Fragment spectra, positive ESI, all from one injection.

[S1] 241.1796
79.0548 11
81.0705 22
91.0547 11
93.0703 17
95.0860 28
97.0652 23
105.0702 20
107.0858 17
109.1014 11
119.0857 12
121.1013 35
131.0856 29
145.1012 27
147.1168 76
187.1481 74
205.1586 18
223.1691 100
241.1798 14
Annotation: Composition C14H25O3+; not identified further. It comes off at 9.1 min.
Assigned peaks: 79.0548: C6H7+ | 81.0705: C6H9+ | 91.0547: C7H7+ | 93.0703: C7H9+ | 95.0860: C7H11+ | 97.0652: C6H9O+ | 105.0702: C8H9+ | 107.0858: C8H11+ | 109.1014: C8H13+ | 119.0857: C9H11+ | 121.1013: C9H13+ | 131.0856: C10H11+ | 145.1012: C11H13+ loss of C3H12O3 | 147.1168: C11H15+ loss of C3H10O3 | 187.1481: C14H19+ loss of 3 H2O | 205.1586: C14H21O+ loss of 2 H2O | 223.1691: C14H23O2+ loss of H2O | 241.1798: precursor

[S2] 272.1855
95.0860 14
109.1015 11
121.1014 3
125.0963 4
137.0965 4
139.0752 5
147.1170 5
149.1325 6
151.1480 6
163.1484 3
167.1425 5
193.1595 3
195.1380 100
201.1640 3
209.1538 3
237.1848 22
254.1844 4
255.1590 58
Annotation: Likely formula C14H22O4 ([M+NH4]+, ion C14H26NO4+). It comes off at 8.4 min.
Assigned peaks: 95.0860: C7H11+ | 109.1015: C8H13+ | 139.0752: C8H11O2+ | 147.1170: C11H15+ | 149.1325: C11H17+ | 151.1480: C11H19+ | 195.1380: C12H19O2+ loss of C2H7NO2 | 255.1590: C14H23O4+ loss of NH3
Possible structures for C14H22O4 [M+NH4]+ (probability): CCC1(C(C)C)OC(=O)C(=C(C)OC(C)=O)C1C, p=0.16 | CC(C)(C)CC(C)(C)C1=CC(=O)OC1CC(=O)O, p=0.06 | CCC1(CC)OC(=O)C(=C(C)OC(C)=O)C1(C)C, p=0.05 | other, p=0.73

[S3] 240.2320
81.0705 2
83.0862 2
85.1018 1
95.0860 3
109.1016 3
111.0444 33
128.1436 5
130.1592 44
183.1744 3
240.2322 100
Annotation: Composition C15H30NO+; not identified further. It comes off at 8.7 min.
Assigned peaks: 95.0860: C7H11+ | 109.1016: C8H13+ | 128.1436: C8H18N+ | 130.1592: C8H20N+ | 183.1744: C12H23O+ loss of C3H7N | 240.2322: precursor

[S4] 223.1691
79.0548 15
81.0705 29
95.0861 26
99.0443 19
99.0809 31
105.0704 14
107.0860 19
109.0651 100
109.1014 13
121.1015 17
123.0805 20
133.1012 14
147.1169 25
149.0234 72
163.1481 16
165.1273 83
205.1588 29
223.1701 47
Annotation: Composition C14H23O2+; not identified further. It comes off at 8.8 min.
Assigned peaks: 79.0548: C6H7+ | 81.0705: C6H9+ | 95.0861: C7H11+ | 99.0443: C5H7O2+ | 99.0809: C6H11O+ | 105.0704: C8H9+ | 107.0860: C8H11+ | 109.0651: C7H9O+ | 109.1014: C8H13+ | 121.1015: C9H13+ | 123.0805: C8H11O+ | 133.1012: C10H13+ loss of C4H10O2 | 147.1169: C11H15+ loss of C3H8O2 | 163.1481: C12H19+ loss of C2H4O2 | 165.1273: C11H17O+ loss of C3H6O | 205.1588: C14H21O+ loss of H2O | 223.1701: precursor

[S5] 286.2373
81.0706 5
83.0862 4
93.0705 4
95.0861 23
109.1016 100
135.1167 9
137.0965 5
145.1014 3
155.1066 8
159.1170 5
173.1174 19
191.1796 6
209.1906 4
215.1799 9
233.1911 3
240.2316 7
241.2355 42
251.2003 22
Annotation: Composition C16H32NO3+; not identified further. It comes off at 8.7 min.
Assigned peaks: 81.0706: C6H9+ | 83.0862: C6H11+ | 95.0861: C7H11+ | 109.1016: C8H13+ | 135.1167: C10H15+ | 137.0965: C9H13O+ | 155.1066: C9H15O2+ | 173.1174: C9H17O3+ | 191.1796: C14H23+ loss of C2H9NO3 | 215.1799: C16H23+ loss of H9NO3

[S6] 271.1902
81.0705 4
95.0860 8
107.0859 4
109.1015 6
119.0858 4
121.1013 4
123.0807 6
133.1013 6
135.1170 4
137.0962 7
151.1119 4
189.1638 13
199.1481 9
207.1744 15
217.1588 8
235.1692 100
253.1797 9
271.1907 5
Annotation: Composition C15H27O4+; not identified further. Likely class: Fatty Acyls. It comes off at 8.9 min.
Assigned peaks: 95.0860: C7H11+ | 109.1015: C8H13+ | 121.1013: C9H13+ | 123.0807: C8H11O+ | 133.1013: C10H13+ | 137.0962: C9H13O+ | 151.1119: C10H15O+ | 189.1638: C14H21+ loss of CH6O4 | 199.1481: C15H19+ loss of H8O4 | 207.1744: C14H23O+ loss of CH2O2 + H2O | 217.1588: C15H21O+ loss of 3 H2O | 235.1692: C15H23O2+ loss of 2 H2O | 253.1797: C15H25O3+ loss of H2O | 271.1907: precursor

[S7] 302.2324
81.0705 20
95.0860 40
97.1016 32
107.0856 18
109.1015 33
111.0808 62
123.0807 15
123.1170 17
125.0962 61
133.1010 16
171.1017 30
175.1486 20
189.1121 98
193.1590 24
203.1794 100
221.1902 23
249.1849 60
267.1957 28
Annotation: Likely formula C16H28O4 ([M+NH4]+, ion C16H32NO4+). It comes off at 8.5 min.
Assigned peaks: 81.0705: C6H9+ | 95.0860: C7H11+ | 97.1016: C7H13+ | 107.0856: C8H11+ | 109.1015: C8H13+ | 111.0808: C7H11O+ | 123.0807: C8H11O+ | 123.1170: C9H15+ | 125.0962: C8H13O+ | 133.1010: C10H13+ | 171.1017: C9H15O3+ | 175.1486: C13H19+ | 189.1121: C9H17O4+ | 193.1590: C13H21O+ | 203.1794: C15H23+ loss of CH9NO4 | 221.1902: C15H25O+ loss of CH7NO3 | 249.1849: C16H25O2+ loss of 2 H2O + NH3 | 267.1957: C16H27O3+ loss of H2O + NH3

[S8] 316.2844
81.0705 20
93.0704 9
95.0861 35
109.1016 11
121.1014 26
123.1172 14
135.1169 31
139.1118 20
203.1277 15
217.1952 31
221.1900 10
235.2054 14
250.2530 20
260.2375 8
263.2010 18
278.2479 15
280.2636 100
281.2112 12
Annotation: Likely formula C18H37NO3 ([M+H]+, ion C18H38NO3+). It comes off at 9.0 min.
Assigned peaks: 81.0705: C6H9+ | 93.0704: C7H9+ | 95.0861: C7H11+ | 109.1016: C8H13+ | 121.1014: C9H13+ | 123.1172: C9H15+ | 135.1169: C10H15+ | 139.1118: C9H15O+ | 217.1952: C16H25+ loss of C2H13NO3 | 221.1900: C15H25O+ loss of C3H13NO2 | 235.2054: C16H27O+ loss of C2H11NO2 | 250.2530: C17H32N+ loss of CH6O3 | 280.2636: C18H34NO+ loss of 2 H2O

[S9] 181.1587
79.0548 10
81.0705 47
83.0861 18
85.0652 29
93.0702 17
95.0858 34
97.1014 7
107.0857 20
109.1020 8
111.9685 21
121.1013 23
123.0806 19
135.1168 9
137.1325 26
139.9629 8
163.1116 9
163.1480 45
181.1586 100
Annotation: Composition C12H21O+; not identified further. It comes off at 9.1 min.
Assigned peaks: 79.0548: C6H7+ | 81.0705: C6H9+ | 83.0861: C6H11+ loss of C6H10O | 85.0652: C5H9O+ loss of C7H12 | 93.0702: C7H9+ loss of C5H12O | 95.0858: C7H11+ loss of C5H10O | 97.1014: C7H13+ loss of C5H8O | 107.0857: C8H11+ loss of C4H10O | 109.1020: C8H13+ loss of C4H8O | 121.1013: C9H13+ loss of C3H8O | 123.0806: C8H11O+ loss of C4H10 | 135.1168: C10H15+ loss of C2H6O | 137.1325: C10H17+ loss of C2H4O | 163.1480: C12H19+ loss of H2O | 181.1586: precursor

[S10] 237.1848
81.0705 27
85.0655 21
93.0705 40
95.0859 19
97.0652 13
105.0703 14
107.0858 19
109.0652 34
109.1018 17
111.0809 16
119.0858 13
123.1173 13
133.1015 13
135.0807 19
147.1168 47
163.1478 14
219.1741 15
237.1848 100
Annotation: Composition C15H25O2+; not identified further. It comes off at 9.0 min.
Assigned peaks: 81.0705: C6H9+ | 85.0655: C5H9O+ | 93.0705: C7H9+ | 95.0859: C7H11+ | 97.0652: C6H9O+ | 105.0703: C8H9+ | 107.0858: C8H11+ | 109.0652: C7H9O+ | 109.1018: C8H13+ | 111.0809: C7H11O+ | 119.0858: C9H11+ | 123.1173: C9H15+ | 133.1015: C10H13+ | 135.0807: C9H11O+ | 147.1168: C11H15+ loss of C4H10O2 | 163.1478: C12H19+ loss of C3H6O2 | 219.1741: C15H23O+ loss of H2O | 237.1848: precursor

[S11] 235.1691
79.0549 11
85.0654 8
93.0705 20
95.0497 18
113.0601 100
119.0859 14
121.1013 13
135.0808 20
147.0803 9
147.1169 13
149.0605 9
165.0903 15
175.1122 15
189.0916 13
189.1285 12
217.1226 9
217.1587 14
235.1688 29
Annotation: Composition C15H23O2+; not identified further. Co-elutes with S6, which gives this ion as a fragment: possibly formed in the source. It comes off at 8.9 min.
Assigned peaks: 79.0549: C6H7+ | 85.0654: C5H9O+ | 93.0705: C7H9+ | 95.0497: C6H7O+ | 113.0601: C6H9O2+ | 119.0859: C9H11+ | 121.1013: C9H13+ | 135.0808: C9H11O+ | 147.0803: C10H11O+ loss of C5H12O | 147.1169: C11H15+ loss of C4H8O2 | 149.0605: C9H9O2+ loss of C6H14 | 175.1122: C12H15O+ loss of C3H8O | 189.1285: C13H17O+ loss of C2H6O | 217.1587: C15H21O+ loss of H2O | 235.1688: precursor

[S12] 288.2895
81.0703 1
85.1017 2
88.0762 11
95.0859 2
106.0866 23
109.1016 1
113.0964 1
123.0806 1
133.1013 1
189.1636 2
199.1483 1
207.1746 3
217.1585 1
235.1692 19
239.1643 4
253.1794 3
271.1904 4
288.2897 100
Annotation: Composition C17H38NO2+; not identified further. It comes off at 8.9 min.
Assigned peaks: 85.1017: C6H13+ | 95.0859: C7H11+ | 109.1016: C8H13+ | 113.0964: C7H13O+ | 288.2897: precursor

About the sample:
Mass spectrometer: Q Exactive
Run type: blank
Title: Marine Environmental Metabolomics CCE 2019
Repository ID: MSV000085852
